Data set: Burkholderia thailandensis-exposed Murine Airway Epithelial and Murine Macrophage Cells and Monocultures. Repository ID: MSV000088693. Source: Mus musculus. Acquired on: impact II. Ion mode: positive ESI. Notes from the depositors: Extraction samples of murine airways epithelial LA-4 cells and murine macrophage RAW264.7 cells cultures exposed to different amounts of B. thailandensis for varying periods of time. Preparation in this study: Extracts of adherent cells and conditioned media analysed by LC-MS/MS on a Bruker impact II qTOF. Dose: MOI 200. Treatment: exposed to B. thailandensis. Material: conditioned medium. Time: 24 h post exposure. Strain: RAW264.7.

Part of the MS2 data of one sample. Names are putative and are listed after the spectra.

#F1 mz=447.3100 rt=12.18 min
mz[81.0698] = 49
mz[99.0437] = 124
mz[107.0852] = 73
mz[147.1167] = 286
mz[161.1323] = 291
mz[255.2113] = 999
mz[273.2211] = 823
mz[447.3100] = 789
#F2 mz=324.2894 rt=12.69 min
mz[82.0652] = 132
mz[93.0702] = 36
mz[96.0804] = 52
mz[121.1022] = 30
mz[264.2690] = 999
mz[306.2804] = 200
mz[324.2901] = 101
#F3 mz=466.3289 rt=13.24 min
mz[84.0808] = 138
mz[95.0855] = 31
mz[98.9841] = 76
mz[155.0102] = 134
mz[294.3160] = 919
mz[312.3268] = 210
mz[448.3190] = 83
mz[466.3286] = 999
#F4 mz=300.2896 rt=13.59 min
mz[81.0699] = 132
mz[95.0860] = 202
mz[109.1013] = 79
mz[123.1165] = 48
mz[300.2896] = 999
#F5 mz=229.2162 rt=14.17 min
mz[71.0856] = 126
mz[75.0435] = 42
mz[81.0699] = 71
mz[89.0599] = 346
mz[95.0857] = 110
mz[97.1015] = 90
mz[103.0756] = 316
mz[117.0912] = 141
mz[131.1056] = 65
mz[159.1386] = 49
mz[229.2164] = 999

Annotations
F1 (447.3100): Assigned ions: 273.2211 C19H29O+, 255.2113 C19H27+, 161.1323 C12H17+, 147.1167 C11H15+, 107.0852 C8H11+, 99.0437 C5H7O2+. The ion is C27H43O5+.
F2 (324.2894): The ion is C20H38NO2+.
F3 (466.3289): Assigned ions: 312.3268 C20H42NO+, 294.3160 C20H40N+, 84.0808 C5H10N+. C23H49NO6P+; most likely C23H48NO6P as [M+H]+. No structure assigned.
F4 (300.2896): The ion is C18H38NO2+.
F5 (229.2162): Fragments: 117.0912 C6H13O2+, 103.0756 C5H11O2+. C14H29O2+; most likely C14H28O2 as [M+H]+. No structure assigned. Class: Fatty Acyls.
Ranked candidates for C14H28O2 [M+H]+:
- Ethyl dodecanoate, CCCCCCCCCCCC(=O)OCC, p=0.08
- Myristic acid, CCCCCCCCCCCCCC(=O)O, p=0.07
- something else, p=0.85
